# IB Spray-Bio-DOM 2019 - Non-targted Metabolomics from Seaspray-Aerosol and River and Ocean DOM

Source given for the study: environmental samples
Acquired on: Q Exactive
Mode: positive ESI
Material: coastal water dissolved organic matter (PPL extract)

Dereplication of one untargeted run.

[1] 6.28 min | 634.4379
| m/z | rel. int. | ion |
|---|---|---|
| 191.128 | 98 | C9H19O4+ |
| 177.113 | 86 | C8H17O4+ |
| 147.102 | 260 | C7H15O3+ |
| 133.086 | 549 |  |
| 131.071 | 75 | C6H11O3+ |
| 117.055 | 157 | C5H9O3+ |
| 103.076 | 284 | C5H11O2+ |
| 101.060 | 134 | C5H9O2+ |
| 89.060 | 999 | C4H9O2+ |
| 87.044 | 149 | C4H7O2+ |
ID: C29H64NO13+; most likely C29H60O13 as [M+NH4]+. No structure assigned. Class: Organooxygen compounds. Confidence 0.96.

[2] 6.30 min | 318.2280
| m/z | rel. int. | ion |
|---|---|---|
| 318.230 | 147 | precursor |
| 300.217 | 683 | C16H30NO4+ |
| 257.175 | 208 | C14H25O4+ |
| 251.165 | 67 |  |
| 106.086 | 999 | C4H12NO2+ |
| 88.076 | 573 | C4H10NO+ |
ID: Level 3: related to the [M+H]+ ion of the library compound, O=C(CCCCCCCCCO)N(CCO)CCO, with +C2H2O (+42.0106 Da). Formula C16H31NO5, [M+H]+. The formula is firmer than the structure.

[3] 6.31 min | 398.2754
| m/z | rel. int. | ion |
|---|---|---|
| 175.133 | 40 | C9H19O3+ |
| 131.070 | 999 | C6H11O3+ |
| 117.091 | 112 | C6H13O2+ |
| 117.055 | 101 | C5H9O3+ |
| 115.076 | 42 | C6H11O2+ |
| 103.075 | 128 | C5H11O2+ |
ID: C18H40NO8+; most likely C18H36O8 as [M+NH4]+. No structure assigned. Class: Organooxygen compounds. Confidence 0.97.
Chance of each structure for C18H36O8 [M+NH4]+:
CC(O)COC(C)COC(C)COC(C)COC(C)COC(C)C(=O)O (in silico), p=0.14
CC(O)COC(C)COC(C)COC(C)C(=O)OC(C)COC(C)CO, p=0.05
none of these, p=0.81

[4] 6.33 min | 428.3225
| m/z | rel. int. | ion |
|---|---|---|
| 411.296 | 152 | C20H43O8+ |
| 237.170 | 56 | C11H25O5+ |
| 233.175 | 65 | C12H25O4+ |
| 219.159 | 177 | C11H23O4+ |
| 175.133 | 256 | C9H19O3+ |
| 161.118 | 441 | C8H17O3+ |
| 131.071 | 117 | C6H11O3+ |
| 117.091 | 806 | C6H13O2+ |
| 117.055 | 283 | C5H9O3+ |
| 115.076 | 121 | C6H11O2+ |
| 103.076 | 999 | C5H11O2+ |
| 101.096 | 47 | C6H13O+ |
| 101.060 | 140 | C5H9O2+ |
| 99.081 | 43 | C6H11O+ |
ID: C20H46NO8+; most likely C20H42O8 as [M+NH4]+. No structure assigned. Class: Glycerolipids. Confidence 0.98.

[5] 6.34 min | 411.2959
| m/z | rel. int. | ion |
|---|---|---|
| 219.159 | 69 | C11H23O4+ |
| 175.133 | 161 | C9H19O3+ |
| 161.118 | 293 | C8H17O3+ |
| 159.117 | 42 | C12H15+ |
| 145.101 | 43 | C11H13+ |
| 135.081 | 43 | C9H11O+ |
| 133.101 | 54 |  |
| 131.071 | 44 | C6H11O3+ |
| 125.097 | 41 | C8H13O+ |
| 123.081 | 55 | C8H11O+ |
| 121.101 | 42 | C9H13+ |
| 121.065 | 46 | C8H9O+ |
| 119.086 | 56 | C9H11+ |
| 117.091 | 723 | C6H13O2+ |
| 117.055 | 166 | C5H9O3+ |
| 116.079 | 45 |  |
| 115.076 | 227 | C6H11O2+ |
| 109.101 | 57 | C8H13+ |
| 109.065 | 49 | C7H9O+ |
| 107.086 | 64 | C8H11+ |
| 105.070 | 56 | C8H9+ |
| 103.076 | 999 | C5H11O2+ |
| 101.060 | 159 | C5H9O2+ |
| 99.081 | 81 | C6H11O+ |
| 97.065 | 74 | C6H9O+ |
| 95.086 | 66 | C7H11+ |
| 95.049 | 55 | C6H7O+ |
| 93.070 | 65 | C7H9+ |
| 85.065 | 61 | C5H9O+ |
| 81.070 | 67 | C6H9+ |
ID: C20H43O8+; most likely C20H42O8 as [M+H]+. No structure assigned. Confidence 0.93.
Chance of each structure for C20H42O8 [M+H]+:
CC(O)COC(C)COC(C)COC(C)COC(C)COC(C)COCCO (in silico), p=0.06
CC(CO)OCC(C)OCC(C)OCC(C)OCC(C)OCC(C)OCCO (in silico), p=0.05
CCOCC(O)COC(C)COC(C)COC(C)COC(C)COC(C)CO, p=0.03
none of these, p=0.86

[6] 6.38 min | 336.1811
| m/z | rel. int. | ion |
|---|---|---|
| 154.123 | 140 | C9H16NO+ |
| 137.096 | 67 | C9H13O+ |
| 137.060 | 999 | C8H9O2+ |
ID: C18H26NO5+; most likely C18H25NO5 as [M+H]+. No structure assigned. Confidence 0.99.
Chance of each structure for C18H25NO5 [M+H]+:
COc1cc(CNC(=O)CCCCC=CC(C)C(=O)O)ccc1O (in silico), p=0.18
none of these, p=0.82

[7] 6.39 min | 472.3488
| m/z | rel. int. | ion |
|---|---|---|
| 455.324 | 107 |  |
| 263.186 | 44 |  |
| 219.159 | 137 | C11H23O4+ |
| 205.144 | 146 | C10H21O4+ |
| 175.133 | 139 | C9H19O3+ |
| 161.118 | 385 | C8H17O3+ |
| 147.102 | 301 | C7H15O3+ |
| 145.086 | 55 | C7H13O3+ |
| 133.086 | 96 |  |
| 131.071 | 249 | C6H11O3+ |
| 117.091 | 487 | C6H13O2+ |
| 117.055 | 366 | C5H9O3+ |
| 115.076 | 134 | C6H11O2+ |
| 103.076 | 999 | C5H11O2+ |
| 101.096 | 44 | C6H13O+ |
| 101.060 | 214 | C5H9O2+ |
| 89.060 | 649 | C4H9O2+ |
| 87.044 | 91 | C4H7O2+ |
ID: C22H50NO9+; most likely C22H46O9 as [M+NH4]+. No structure assigned. Class: Organooxygen compounds. Confidence 0.94.

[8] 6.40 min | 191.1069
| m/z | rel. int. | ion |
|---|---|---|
| 191.107 | 198 | precursor |
| 173.096 | 57 | C12H13O+ |
| 173.060 | 69 |  |
| 163.076 | 70 | C10H11O2+ |
| 159.081 | 116 | C11H11O+ |
| 149.096 | 75 | C10H13O+ |
| 145.101 | 71 | C11H13+ |
| 133.101 | 90 |  |
| 131.086 | 999 | C10H11+ |
| 121.065 | 447 | C8H9O+ |
| 117.070 | 224 | C9H9+ |
| 91.054 | 113 | C7H7+ |
ID: The ion is C12H15O2+. Confidence 1.00.

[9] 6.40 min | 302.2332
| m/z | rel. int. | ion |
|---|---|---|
| 302.237 | 115 |  |
| 285.134 | 50 |  |
| 284.223 | 648 | C16H30NO3+ |
| 284.130 | 63 |  |
| 267.160 | 76 |  |
| 249.149 | 76 |  |
| 241.180 | 172 | C14H25O3+ |
| 239.129 | 49 |  |
| 231.139 | 43 |  |
| 221.153 | 71 |  |
| 221.118 | 205 |  |
| 183.102 | 42 |  |
| 179.107 | 98 |  |
| 177.091 | 64 |  |
| 165.091 | 163 | C10H13O2+ |
| 161.096 | 110 | C11H13O+ |
| 159.081 | 84 | C11H11O+ |
| 153.091 | 149 | C9H13O2+ |
| 149.096 | 95 | C10H13O+ |
| 135.081 | 336 | C9H11O+ |
| 133.065 | 175 | C9H9O+ |
| 121.065 | 447 | C8H9O+ |
| 109.101 | 52 | C8H13+ |
| 109.065 | 58 | C7H9O+ |
| 107.086 | 58 | C8H11+ |
| 106.086 | 999 | C4H12NO2+ |
| 105.070 | 66 | C8H9+ |
| 103.039 | 455 | C4H7O3+ |
| 100.076 | 76 | C5H10NO+ |
| 95.086 | 69 | C7H11+ |
| 93.070 | 109 | C7H9+ |
| 91.054 | 46 | C7H7+ |
| 89.060 | 48 |  |
| 88.076 | 608 | C4H10NO+ |
| 87.044 | 916 | C4H7O2+ |
| 81.070 | 57 | C6H9+ |
ID: C16H32NO4+; most likely C16H31NO4 as [M+H]+. No structure assigned. Confidence 0.96.

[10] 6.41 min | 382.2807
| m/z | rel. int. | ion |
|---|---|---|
| 231.160 | 42 |  |
| 175.133 | 85 | C9H19O3+ |
| 173.118 | 55 | C9H17O3+ |
| 131.070 | 50 | C6H11O3+ |
| 117.091 | 291 | C6H13O2+ |
| 115.076 | 999 | C6H11O2+ |
| 97.065 | 191 | C6H9O+ |
ID: C18H40NO7+; most likely C18H36O7 as [M+NH4]+. No structure assigned. Class: Organooxygen compounds. Confidence 0.99.
Chance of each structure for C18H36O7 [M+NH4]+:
CC(O)COC(C)COC(C)COC(C)COC(C)COCC1CO1 (in silico), p=0.07
CC(O)COC(C)COCC(C)OCC(C)OCC1COC(C)(C)O1, p=0.04
CC(=O)COCC(C)OCC(C)OCC(C)OCC(C)OCC(C)O (in silico), p=0.03
none of these, p=0.86

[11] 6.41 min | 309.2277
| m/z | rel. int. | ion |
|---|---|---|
| 177.113 | 40 | C8H17O4+ |
| 145.123 | 236 | C8H17O2+ |
| 133.086 | 50 |  |
| 103.076 | 41 | C5H11O2+ |
| 101.096 | 164 | C6H13O+ |
| 89.060 | 999 | C4H9O2+ |
| 87.044 | 46 | C4H7O2+ |
| 83.086 | 60 | C6H11+ |
ID: C15H33O6+; most likely C15H32O6 as [M+H]+. No structure assigned. Class: Organooxygen compounds. Confidence 0.99.

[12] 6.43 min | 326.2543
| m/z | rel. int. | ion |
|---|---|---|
| 309.228 | 181 | C15H33O6+ |
| 189.149 | 64 |  |
| 177.112 | 64 | C8H17O4+ |
| 145.123 | 516 | C8H17O2+ |
| 133.086 | 63 |  |
| 131.107 | 56 | C7H15O2+ |
| 103.076 | 58 | C5H11O2+ |
| 101.096 | 205 | C6H13O+ |
| 89.060 | 999 | C4H9O2+ |
| 83.086 | 55 | C6H11+ |
ID: C15H36NO6+; most likely C15H32O6 as [M+NH4]+. No structure assigned. Class: Organooxygen compounds. Confidence 0.99.
Chance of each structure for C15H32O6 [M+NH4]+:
CCCCOCCOCCOCCOCCOCCCO (in silico), p=0.09
CCCCOCCOCCOCCOCCOCC(C)O (in silico), p=0.03
none of these, p=0.88

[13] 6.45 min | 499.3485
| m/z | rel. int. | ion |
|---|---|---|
| 307.213 | 57 | C15H31O6+ |
| 249.170 | 125 | C12H25O5+ |
| 191.128 | 366 | C9H19O4+ |
| 175.133 | 86 | C9H19O3+ |
| 173.118 | 525 | C9H17O3+ |
| 147.102 | 52 | C7H15O3+ |
| 133.086 | 999 |  |
| 131.071 | 63 | C6H11O3+ |
| 117.091 | 484 | C6H13O2+ |
| 115.076 | 733 | C6H11O2+ |
| 113.060 | 336 | C6H9O2+ |
| 103.076 | 136 | C5H11O2+ |
| 101.060 | 59 | C5H9O2+ |
| 99.081 | 279 | C6H11O+ |
| 97.065 | 254 | C6H9O+ |
| 91.039 | 81 | C3H7O3+ |
| 89.060 | 129 | C4H9O2+ |
| 87.044 | 58 | C4H7O2+ |
| 85.065 | 58 | C5H9O+ |
| 81.070 | 47 | C6H9+ |
| 75.044 | 730 | C3H7O2+ |
ID: C24H51O10+; most likely C24H50O10 as [M+H]+. No structure assigned. Confidence 0.91.

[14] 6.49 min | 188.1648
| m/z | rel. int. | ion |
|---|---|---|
| 188.165 | 362 | precursor |
| 171.138 | 999 | C10H19O2+ |
| 170.154 | 316 | C10H20NO+ |
| 127.112 | 670 | C8H15O+ |
| 109.101 | 251 | C8H13+ |
ID: The ion is C10H22NO2+. Confidence 1.00.

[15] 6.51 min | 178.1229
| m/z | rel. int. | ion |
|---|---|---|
| 178.123 | 257 | precursor |
| 119.086 | 494 | C9H11+ |
| 91.054 | 999 | C7H7+ |
ID: The ion is C11H16NO+. Class: Benzene and substituted derivatives. Confidence 0.99.

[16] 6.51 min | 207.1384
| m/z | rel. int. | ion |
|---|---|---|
| 207.138 | 561 | precursor |
| 189.128 | 249 | C13H17O+ |
| 189.091 | 372 |  |
| 189.055 | 199 |  |
| 171.117 | 74 | C13H15+ |
| 171.081 | 74 |  |
| 165.128 | 155 | C11H17O+ |
| 165.091 | 63 | C10H13O2+ |
| 163.112 | 152 | C11H15O+ |
| 161.133 | 252 | C12H17+ |
| 161.096 | 286 | C11H13O+ |
| 149.096 | 279 | C10H13O+ |
| 149.024 | 92 |  |
| 147.117 | 453 | C11H15+ |
| 147.081 | 184 | C10H11O+ |
| 147.044 | 76 |  |
| 145.102 | 110 | C11H13+ |
| 143.086 | 85 | C11H11+ |
| 137.096 | 999 | C9H13O+ |
| 133.101 | 231 |  |
| 133.065 | 108 | C9H9O+ |
| 131.086 | 67 | C10H11+ |
| 123.081 | 193 | C8H11O+ |
| 121.101 | 107 | C9H13+ |
| 121.065 | 84 | C8H9O+ |
| 119.086 | 282 | C9H11+ |
| 109.101 | 89 | C8H13+ |
| 109.065 | 192 | C7H9O+ |
| 107.086 | 146 | C8H11+ |
| 105.070 | 248 | C8H9+ |
| 95.086 | 97 | C7H11+ |
| 95.049 | 108 | C6H7O+ |
| 93.070 | 106 | C7H9+ |
| 91.054 | 118 | C7H7+ |
| 89.060 | 184 |  |
| 81.070 | 112 | C6H9+ |
ID: The ion is C13H19O2+. May be an in-source fragment. Confidence 0.99.

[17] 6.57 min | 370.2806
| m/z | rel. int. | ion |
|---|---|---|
| 353.254 | 135 | C17H37O7+ |
| 295.212 | 45 | C14H31O6+ |
| 189.149 | 330 | C10H21O3+ |
| 177.112 | 51 | C8H17O4+ |
| 145.123 | 359 | C8H17O2+ |
| 133.086 | 162 |  |
| 117.091 | 117 | C6H13O2+ |
| 103.076 | 72 | C5H11O2+ |
| 101.096 | 465 | C6H13O+ |
| 89.060 | 999 | C4H9O2+ |
| 87.044 | 68 | C4H7O2+ |
| 83.086 | 125 | C6H11+ |
ID: C17H40NO7+; most likely C17H36O7 as [M+NH4]+. No structure assigned. Class: Organooxygen compounds. Confidence 0.99.

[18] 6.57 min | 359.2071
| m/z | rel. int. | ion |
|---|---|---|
| 359.202 | 80 |  |
| 341.179 | 55 |  |
| 256.228 | 372 |  |
| 238.217 | 207 |  |
| 209.117 | 66 | C12H17O3+ |
| 165.091 | 333 | C10H13O2+ |
| 147.081 | 66 | C10H11O+ |
| 133.086 | 214 |  |
| 121.101 | 41 | C9H13+ |
| 121.065 | 999 | C8H9O+ |
| 119.086 | 45 | C9H11+ |
| 107.086 | 44 | C8H11+ |
| 95.086 | 53 | C7H11+ |
| 95.049 | 71 | C6H7O+ |
| 93.070 | 230 | C7H9+ |
| 91.054 | 78 | C7H7+ |
| 89.060 | 493 | C4H9O2+ |
| 81.070 | 54 | C6H9+ |
ID: C18H31O7+; most likely C18H30O7 as [M+H]+. No structure assigned. Confidence 0.95.
Chance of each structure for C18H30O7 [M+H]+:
OCCOCCOCCOCCOCCOCCOc1ccccc1, p=0.44
O=C1CCC2C1CC1OCCOCCOCCOCCOCCOC12, p=0.03
none of these, p=0.53
